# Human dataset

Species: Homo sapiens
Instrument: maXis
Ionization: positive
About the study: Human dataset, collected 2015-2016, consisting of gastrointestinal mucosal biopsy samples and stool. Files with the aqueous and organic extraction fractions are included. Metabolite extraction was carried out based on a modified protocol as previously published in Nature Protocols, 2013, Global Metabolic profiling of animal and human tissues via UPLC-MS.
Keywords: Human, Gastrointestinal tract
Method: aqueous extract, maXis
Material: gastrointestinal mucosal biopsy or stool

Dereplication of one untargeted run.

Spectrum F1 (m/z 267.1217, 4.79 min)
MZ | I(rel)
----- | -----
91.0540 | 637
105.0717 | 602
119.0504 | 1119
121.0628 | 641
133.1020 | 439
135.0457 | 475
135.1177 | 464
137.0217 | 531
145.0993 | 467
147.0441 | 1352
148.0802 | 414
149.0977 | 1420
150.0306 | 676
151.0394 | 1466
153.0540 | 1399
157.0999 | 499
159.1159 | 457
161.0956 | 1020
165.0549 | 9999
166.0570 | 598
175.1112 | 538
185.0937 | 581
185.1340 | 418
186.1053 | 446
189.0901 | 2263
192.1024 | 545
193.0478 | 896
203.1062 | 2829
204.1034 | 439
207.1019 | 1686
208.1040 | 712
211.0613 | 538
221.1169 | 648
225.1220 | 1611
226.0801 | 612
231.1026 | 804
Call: Composition C14H19O5+; not identified further. (p = 0.98).
Annotated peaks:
  91.0540: C7H7+
  133.1020: C10H13+
  135.1177: C10H15+
  147.0441: C9H7O2+
  151.0394: C8H7O3+
  153.0540: C8H9O3+
  159.1159: C12H15+
  161.0956: C11H13O+
  165.0549: C9H9O3+
  175.1112: C12H15O+ (C2H4O4 lost)
  189.0901: C12H13O2+ (C2H6O3 lost)
  203.1062: C13H15O2+ (CH2O2 + H2O lost)
  207.1019: C12H15O3+ (C2H4O2 lost)
  211.0613: C10H11O5+ (C4H8 lost)
  221.1169: C13H17O3+ (CH2O2 lost)
  231.1026: C14H15O3+ (2 H2O lost)

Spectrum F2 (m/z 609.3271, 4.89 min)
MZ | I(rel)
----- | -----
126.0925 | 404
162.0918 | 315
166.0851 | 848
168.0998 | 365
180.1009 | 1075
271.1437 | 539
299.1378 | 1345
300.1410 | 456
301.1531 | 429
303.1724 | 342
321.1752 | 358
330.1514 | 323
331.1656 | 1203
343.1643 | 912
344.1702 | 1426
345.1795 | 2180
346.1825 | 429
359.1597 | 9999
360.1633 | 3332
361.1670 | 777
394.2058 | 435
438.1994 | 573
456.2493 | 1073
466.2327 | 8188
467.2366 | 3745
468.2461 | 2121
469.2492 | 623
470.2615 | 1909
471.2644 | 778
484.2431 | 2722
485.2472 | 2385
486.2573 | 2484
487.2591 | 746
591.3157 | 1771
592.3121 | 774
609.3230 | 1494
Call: Likely formula C33H44N4O7 ([M+H]+, ion C33H45N4O7+). Likely class: Tetrapyrroles and derivatives. (p = 0.96).
Annotated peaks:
  271.1437: C16H19N2O2+
  299.1378: C17H19N2O3+
  301.1531: C17H21N2O3+
  331.1656: C18H23N2O4+
  343.1643: C19H23N2O4+
  344.1702: C16H26NO7+
  345.1795: C19H25N2O4+
  359.1597: C19H23N2O5+
  456.2493: C25H34N3O5+
  466.2327: C26H32N3O5+
  484.2431: C26H34N3O6+
  486.2573: C26H36N3O6+
  591.3157: C33H43N4O6+ (H2O lost)
  609.3230: precursor

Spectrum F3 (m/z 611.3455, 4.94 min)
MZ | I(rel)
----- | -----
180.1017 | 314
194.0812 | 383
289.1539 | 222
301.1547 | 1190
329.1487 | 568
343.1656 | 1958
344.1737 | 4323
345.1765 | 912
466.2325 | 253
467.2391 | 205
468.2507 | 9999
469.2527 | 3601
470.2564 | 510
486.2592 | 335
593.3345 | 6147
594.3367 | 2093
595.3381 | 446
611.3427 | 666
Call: Likely formula C33H46N4O7 ([M+H]+, ion C33H47N4O7+). Likely class: Tetrapyrroles and derivatives. (p = 0.99).
Annotated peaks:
  301.1547: C17H21N2O3+
  329.1487: C18H21N2O4+
  343.1656: C19H23N2O4+
  593.3345: C33H45N4O6+ (H2O lost)
  611.3427: precursor
Structure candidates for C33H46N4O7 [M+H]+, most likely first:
  CCC1C(C=C2NC(Cc3[nH]c(CC4NC(=O)C(C(C)O)=C4C)c(C)c3CCC(=O)O)=C(CCC(=O)O)C2C)NC(=O)C1C: 0.06
  CC=C1C(O)NC(Cc2[nH]c(C=c3[nH]c(=C(O)C4NC(=O)C(C)C4CC)c(C)c3CCC(=O)O)c(CCC(=O)O)c2C)C1C: 0.06
  something else: 0.88

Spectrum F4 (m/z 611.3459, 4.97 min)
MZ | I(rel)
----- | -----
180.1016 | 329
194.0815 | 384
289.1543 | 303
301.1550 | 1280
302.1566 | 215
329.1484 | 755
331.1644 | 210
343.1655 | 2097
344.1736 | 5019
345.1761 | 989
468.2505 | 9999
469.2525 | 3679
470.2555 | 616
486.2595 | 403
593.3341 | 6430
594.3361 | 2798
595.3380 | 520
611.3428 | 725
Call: Likely formula C33H46N4O7 ([M+H]+, ion C33H47N4O7+). Likely class: Tetrapyrroles and derivatives. (p = 0.99).
Annotated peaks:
  301.1550: C17H21N2O3+
  329.1484: C18H21N2O4+
  343.1655: C19H23N2O4+
  486.2595: C26H36N3O6+
  593.3341: C33H45N4O6+ (H2O lost)
  611.3428: precursor
Structure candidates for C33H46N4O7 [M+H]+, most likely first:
  CCC1C(C=C2NC(Cc3[nH]c(CC4NC(=O)C(C(C)O)=C4C)c(C)c3CCC(=O)O)=C(CCC(=O)O)C2C)NC(=O)C1C: 0.06
  CC=C1C(O)NC(Cc2[nH]c(C=c3[nH]c(=C(O)C4NC(=O)C(C)C4CC)c(C)c3CCC(=O)O)c(CCC(=O)O)c2C)C1C: 0.06
  something else: 0.88

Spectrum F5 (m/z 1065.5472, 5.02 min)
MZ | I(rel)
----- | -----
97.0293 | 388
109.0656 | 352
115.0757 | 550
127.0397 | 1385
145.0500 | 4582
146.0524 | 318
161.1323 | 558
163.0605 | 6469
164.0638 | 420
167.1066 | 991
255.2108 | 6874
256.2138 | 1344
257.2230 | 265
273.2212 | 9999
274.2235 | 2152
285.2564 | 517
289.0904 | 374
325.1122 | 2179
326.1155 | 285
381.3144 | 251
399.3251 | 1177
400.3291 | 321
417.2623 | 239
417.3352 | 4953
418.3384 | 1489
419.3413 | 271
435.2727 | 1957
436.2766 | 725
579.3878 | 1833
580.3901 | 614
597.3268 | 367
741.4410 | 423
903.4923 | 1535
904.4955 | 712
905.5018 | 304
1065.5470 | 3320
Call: Composition C51H85O23+; not identified further. Likely class: Steroids and steroid derivatives. (p = 1.00).
Annotated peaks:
  115.0757: C6H11O2+
  127.0397: C6H7O3+
  145.0500: C6H9O4+
  161.1323: C12H17+
  163.0605: C6H11O5+
  167.1066: C10H15O2+
  255.2108: C19H27+
  273.2212: C19H29O+
  285.2564: C21H33+
  325.1122: C12H21O10+
  399.3251: C27H43O2+
  417.3352: C27H45O3+
  435.2727: C25H39O6+
  741.4410: C39H65O13+
  903.4923: C45H75O18+
  1065.5470: precursor

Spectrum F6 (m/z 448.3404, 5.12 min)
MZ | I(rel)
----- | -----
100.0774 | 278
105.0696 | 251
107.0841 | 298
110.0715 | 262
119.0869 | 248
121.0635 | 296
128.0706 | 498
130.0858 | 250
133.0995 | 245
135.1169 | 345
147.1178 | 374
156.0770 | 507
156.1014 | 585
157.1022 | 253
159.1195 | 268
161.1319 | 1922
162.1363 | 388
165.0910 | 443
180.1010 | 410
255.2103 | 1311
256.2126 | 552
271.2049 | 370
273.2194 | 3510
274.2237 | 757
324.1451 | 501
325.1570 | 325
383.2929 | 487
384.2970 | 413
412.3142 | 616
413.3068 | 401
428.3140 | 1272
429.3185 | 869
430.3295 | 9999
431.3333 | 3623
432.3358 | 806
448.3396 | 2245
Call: Composition C27H46NO4+; not identified further. Likely class: Steroids and steroid derivatives. (p = 1.00).
Annotated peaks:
  128.0706: C6H10NO2+
  156.1014: C8H14NO2+
  161.1319: C12H17+
  165.0910: C10H13O2+
  180.1010: C10H14NO2+
  255.2103: C19H27+
  383.2929: C26H39O2+ (CH7NO2 lost)
  413.3068: C27H41O3+ (H2O + NH3 lost)
  430.3295: C27H44NO3+ (H2O lost)
  448.3396: precursor

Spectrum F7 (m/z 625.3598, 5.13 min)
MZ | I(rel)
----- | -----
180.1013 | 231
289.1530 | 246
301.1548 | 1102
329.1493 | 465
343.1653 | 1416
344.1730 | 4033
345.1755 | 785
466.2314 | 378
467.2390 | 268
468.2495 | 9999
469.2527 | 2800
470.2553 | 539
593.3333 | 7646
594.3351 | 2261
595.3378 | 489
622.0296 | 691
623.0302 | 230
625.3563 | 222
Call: Likely formula C34H48N4O7 ([M+H]+, ion C34H49N4O7+). Likely class: Tetrapyrroles and derivatives. (p = 0.94).
Annotated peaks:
  301.1548: C17H21N2O3+
  329.1493: C18H21N2O4+
  343.1653: C19H23N2O4+
  344.1730: C19H24N2O4+•
  468.2495: C26H34N3O5+
  593.3333: C33H45N4O6+ (CH4O lost)
  625.3563: precursor

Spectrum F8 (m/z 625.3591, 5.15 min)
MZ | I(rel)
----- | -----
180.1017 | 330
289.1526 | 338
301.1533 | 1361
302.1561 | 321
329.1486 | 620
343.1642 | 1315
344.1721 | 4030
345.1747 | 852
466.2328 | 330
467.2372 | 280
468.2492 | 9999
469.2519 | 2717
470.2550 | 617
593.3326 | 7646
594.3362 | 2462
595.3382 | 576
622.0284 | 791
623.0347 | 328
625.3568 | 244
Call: Likely formula C34H48N4O7 ([M+H]+, ion C34H49N4O7+). Likely class: Tetrapyrroles and derivatives. (p = 0.94).
Annotated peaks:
  301.1533: C17H21N2O3+
  329.1486: C18H21N2O4+
  343.1642: C19H23N2O4+
  344.1721: C16H26NO7+
  468.2492: C26H34N3O5+
  593.3326: C33H45N4O6+ (CH4O lost)
  625.3568: precursor

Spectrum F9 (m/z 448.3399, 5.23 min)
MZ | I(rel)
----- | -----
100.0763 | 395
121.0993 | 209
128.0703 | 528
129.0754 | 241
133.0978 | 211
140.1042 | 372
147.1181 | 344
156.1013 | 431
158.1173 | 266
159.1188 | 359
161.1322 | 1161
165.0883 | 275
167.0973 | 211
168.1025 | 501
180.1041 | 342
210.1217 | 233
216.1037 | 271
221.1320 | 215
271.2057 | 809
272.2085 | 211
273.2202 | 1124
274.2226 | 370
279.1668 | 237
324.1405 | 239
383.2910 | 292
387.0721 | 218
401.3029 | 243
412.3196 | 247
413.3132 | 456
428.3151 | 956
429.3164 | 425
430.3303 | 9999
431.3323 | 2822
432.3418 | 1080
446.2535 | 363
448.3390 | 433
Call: Composition C27H46NO4+; not identified further. Likely class: Steroids and steroid derivatives. (p = 1.00).
Annotated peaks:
  128.0703: C6H10NO2+
  156.1013: C8H14NO2+
  161.1322: C12H17+
  168.1025: C9H14NO2+
  271.2057: C19H27O+
  273.2202: C19H29O+
  430.3303: C27H44NO3+ (H2O lost)
  448.3390: precursor

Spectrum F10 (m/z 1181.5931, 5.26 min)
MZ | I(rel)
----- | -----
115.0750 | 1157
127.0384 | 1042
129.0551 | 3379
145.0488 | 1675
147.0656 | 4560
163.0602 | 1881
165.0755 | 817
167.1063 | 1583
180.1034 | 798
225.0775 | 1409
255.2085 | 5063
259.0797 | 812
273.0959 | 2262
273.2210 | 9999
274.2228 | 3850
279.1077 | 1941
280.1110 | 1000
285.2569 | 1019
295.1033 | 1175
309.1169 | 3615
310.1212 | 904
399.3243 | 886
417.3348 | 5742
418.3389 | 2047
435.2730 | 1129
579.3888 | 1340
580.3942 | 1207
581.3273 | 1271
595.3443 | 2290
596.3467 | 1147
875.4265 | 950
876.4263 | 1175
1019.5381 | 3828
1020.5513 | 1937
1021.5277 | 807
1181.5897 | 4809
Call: Composition C56H93O26+; not identified further. Likely class: Steroids and steroid derivatives. (p = 0.99).
Annotated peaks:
  115.0750: C6H11O2+
  127.0384: C6H7O3+
  129.0551: C6H9O3+
  145.0488: C6H9O4+
  147.0656: C6H11O4+
  163.0602: C6H11O5+
  165.0755: C6H13O5+
  167.1063: C10H15O2+
  259.0797: C11H15O7+
  273.0959: C12H17O7+
  273.2210: C19H29O+
  279.1077: C11H19O8+
  280.1110: C18H16O3+•
  285.2569: C21H33+
  295.1033: C11H19O9+
  309.1169: C12H21O9+
  399.3243: C27H43O2+
  417.3348: C27H45O3+
  435.2730: C25H39O6+
  875.4265: C42H67O19+
  1019.5381: C50H83O21+
  1181.5897: precursor

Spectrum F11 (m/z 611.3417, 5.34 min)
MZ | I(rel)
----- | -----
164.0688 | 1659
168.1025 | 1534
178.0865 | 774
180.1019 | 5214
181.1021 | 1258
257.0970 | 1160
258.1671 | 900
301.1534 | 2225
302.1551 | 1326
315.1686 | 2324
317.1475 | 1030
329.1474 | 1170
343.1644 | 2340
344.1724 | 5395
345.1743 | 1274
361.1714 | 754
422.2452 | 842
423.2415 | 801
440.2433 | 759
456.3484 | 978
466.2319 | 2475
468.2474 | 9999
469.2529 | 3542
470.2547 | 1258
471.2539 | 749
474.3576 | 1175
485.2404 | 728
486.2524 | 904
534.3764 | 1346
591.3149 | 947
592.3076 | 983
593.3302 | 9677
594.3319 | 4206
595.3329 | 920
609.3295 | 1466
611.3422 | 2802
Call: Likely formula C33H46N4O7 ([M+H]+, ion C33H47N4O7+). Likely class: Tetrapyrroles and derivatives. (p = 0.93).
Annotated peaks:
  168.1025: C9H14NO2+
  178.0865: C10H12NO2+
  180.1019: C10H14NO2+
  181.1021: C14H13+
  257.0970: C19H13O+
  301.1534: C17H21N2O3+
  302.1551: C21H20NO+
  315.1686: C18H23N2O3+
  317.1475: C14H23NO7+•
  343.1644: C19H23N2O4+
  344.1724: C19H24N2O4+•
  361.1714: C14H25N4O7+
  440.2433: C26H34NO5+
  466.2319: C26H32N3O5+
  468.2474: C26H34N3O5+
  471.2539: C31H35O4+
  593.3302: C33H45N4O6+ (H2O lost)
  611.3422: precursor
Structure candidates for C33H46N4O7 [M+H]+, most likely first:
  CCC1C(C=C2NC(Cc3[nH]c(CC4NC(=O)C(C(C)O)=C4C)c(C)c3CCC(=O)O)=C(CCC(=O)O)C2C)NC(=O)C1C: 0.06
  CC=C1C(O)NC(Cc2[nH]c(C=c3[nH]c(=C(O)C4NC(=O)C(C)C4CC)c(C)c3CCC(=O)O)c(CCC(=O)O)c2C)C1C: 0.06
  something else: 0.88

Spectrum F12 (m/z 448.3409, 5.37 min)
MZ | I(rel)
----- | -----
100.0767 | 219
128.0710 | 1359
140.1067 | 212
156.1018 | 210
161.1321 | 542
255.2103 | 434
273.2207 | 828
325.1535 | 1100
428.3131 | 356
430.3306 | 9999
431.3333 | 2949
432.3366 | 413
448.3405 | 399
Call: Composition C27H46NO4+; not identified further. Likely class: Steroids and steroid derivatives. (p = 1.00).
Annotated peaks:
  128.0710: C6H10NO2+
  161.1321: C12H17+
  255.2103: C19H27+
  273.2207: C19H29O+
  430.3306: C27H44NO3+ (H2O lost)
  448.3405: precursor

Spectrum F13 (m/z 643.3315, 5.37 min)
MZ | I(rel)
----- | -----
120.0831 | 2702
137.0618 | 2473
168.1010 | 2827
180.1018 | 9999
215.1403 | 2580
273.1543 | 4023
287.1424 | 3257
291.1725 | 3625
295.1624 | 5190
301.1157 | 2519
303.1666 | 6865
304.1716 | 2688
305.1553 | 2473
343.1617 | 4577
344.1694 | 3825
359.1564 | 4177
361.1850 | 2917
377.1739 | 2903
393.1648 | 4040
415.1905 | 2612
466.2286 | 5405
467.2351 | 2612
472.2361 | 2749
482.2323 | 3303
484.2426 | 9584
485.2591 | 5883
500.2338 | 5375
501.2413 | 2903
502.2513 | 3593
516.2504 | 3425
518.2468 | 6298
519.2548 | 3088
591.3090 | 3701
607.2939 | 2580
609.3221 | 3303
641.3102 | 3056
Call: No confident match or formula.

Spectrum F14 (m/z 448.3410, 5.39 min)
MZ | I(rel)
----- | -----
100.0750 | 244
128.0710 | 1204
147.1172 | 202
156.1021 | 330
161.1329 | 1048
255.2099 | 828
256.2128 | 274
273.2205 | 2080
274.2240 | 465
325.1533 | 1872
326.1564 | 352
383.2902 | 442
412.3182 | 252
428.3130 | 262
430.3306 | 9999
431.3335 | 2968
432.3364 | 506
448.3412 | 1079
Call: Composition C27H46NO4+; not identified further. Likely class: Steroids and steroid derivatives. (p = 1.00).
Annotated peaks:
  128.0710: C6H10NO2+
  161.1329: C12H17+
  255.2099: C19H27+
  273.2205: C19H29O+
  430.3306: C27H44NO3+ (H2O lost)
  448.3412: precursor

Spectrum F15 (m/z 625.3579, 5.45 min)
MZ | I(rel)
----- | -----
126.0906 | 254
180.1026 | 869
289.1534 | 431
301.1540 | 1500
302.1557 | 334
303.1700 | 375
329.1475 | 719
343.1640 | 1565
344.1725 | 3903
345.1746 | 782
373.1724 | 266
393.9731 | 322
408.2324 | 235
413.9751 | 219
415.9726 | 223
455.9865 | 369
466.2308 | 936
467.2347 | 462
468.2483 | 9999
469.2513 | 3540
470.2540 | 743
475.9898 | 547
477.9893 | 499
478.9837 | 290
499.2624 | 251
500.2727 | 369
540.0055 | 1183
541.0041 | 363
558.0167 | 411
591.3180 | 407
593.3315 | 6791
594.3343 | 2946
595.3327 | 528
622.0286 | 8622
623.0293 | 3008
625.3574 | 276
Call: Likely formula C34H48N4O7 ([M+H]+, ion C34H49N4O7+). Likely class: Tetrapyrroles and derivatives. (p = 0.94).
Annotated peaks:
  180.1026: C10H14NO2+
  289.1534: C16H21N2O3+
  301.1540: C17H21N2O3+
  343.1640: C19H23N2O4+
  344.1725: C19H24N2O4+•
  466.2308: C26H32N3O5+
  468.2483: C26H34N3O5+
  591.3180: C33H43N4O6+ (CH6O lost)
  593.3315: C33H45N4O6+ (CH4O lost)
  625.3574: precursor

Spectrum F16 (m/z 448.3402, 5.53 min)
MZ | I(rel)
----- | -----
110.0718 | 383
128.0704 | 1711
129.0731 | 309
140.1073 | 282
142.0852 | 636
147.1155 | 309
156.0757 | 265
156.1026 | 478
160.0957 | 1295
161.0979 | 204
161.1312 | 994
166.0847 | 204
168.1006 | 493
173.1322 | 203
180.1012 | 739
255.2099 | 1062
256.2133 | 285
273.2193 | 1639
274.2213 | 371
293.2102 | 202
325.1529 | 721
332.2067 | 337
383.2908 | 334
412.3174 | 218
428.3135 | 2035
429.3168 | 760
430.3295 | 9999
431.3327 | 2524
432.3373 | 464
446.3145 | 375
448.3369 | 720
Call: Composition C27H46NO4+; not identified further. Likely class: Steroids and steroid derivatives. (p = 1.00).
Annotated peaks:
  128.0704: C6H10NO2+
  156.1026: C8H14NO2+
  180.1012: C10H14NO2+
  255.2099: C19H27+
  430.3295: C27H44NO3+ (H2O lost)
  448.3369: precursor

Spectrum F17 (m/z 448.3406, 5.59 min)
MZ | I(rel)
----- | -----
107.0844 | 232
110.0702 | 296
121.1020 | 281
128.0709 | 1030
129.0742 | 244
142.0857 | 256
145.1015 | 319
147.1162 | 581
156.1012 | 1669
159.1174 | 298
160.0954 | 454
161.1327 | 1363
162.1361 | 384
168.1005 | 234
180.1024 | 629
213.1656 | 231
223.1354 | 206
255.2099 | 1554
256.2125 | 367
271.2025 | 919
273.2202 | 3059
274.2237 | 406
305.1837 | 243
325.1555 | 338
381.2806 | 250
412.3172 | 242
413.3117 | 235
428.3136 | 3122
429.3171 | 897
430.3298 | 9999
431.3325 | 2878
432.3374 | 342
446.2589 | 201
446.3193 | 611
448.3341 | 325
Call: Composition C27H46NO4+; not identified further. Likely class: Steroids and steroid derivatives. (p = 1.00).
Annotated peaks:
  128.0709: C6H10NO2+
  147.1162: C11H15+
  156.1012: C8H14NO2+
  161.1327: C12H17+
  180.1024: C10H14NO2+
  255.2099: C19H27+
  273.2202: C19H29O+
  430.3298: C27H44NO3+ (H2O lost)

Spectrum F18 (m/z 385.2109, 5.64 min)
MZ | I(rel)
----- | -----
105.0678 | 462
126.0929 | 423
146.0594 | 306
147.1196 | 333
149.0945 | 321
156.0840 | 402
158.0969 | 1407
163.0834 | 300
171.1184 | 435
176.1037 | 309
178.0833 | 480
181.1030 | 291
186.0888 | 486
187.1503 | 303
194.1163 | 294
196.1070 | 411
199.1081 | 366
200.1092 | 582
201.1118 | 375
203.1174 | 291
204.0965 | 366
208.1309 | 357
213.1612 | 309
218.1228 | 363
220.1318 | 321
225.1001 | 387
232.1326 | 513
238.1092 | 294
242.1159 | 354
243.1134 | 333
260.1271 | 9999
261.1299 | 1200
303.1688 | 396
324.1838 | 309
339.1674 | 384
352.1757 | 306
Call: Composition C22H29N2O4+; not identified further. (p = 0.92).
Annotated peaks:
  158.0969: C11H12N+
  232.1326: C14H18NO2+
  260.1271: C15H18NO3+
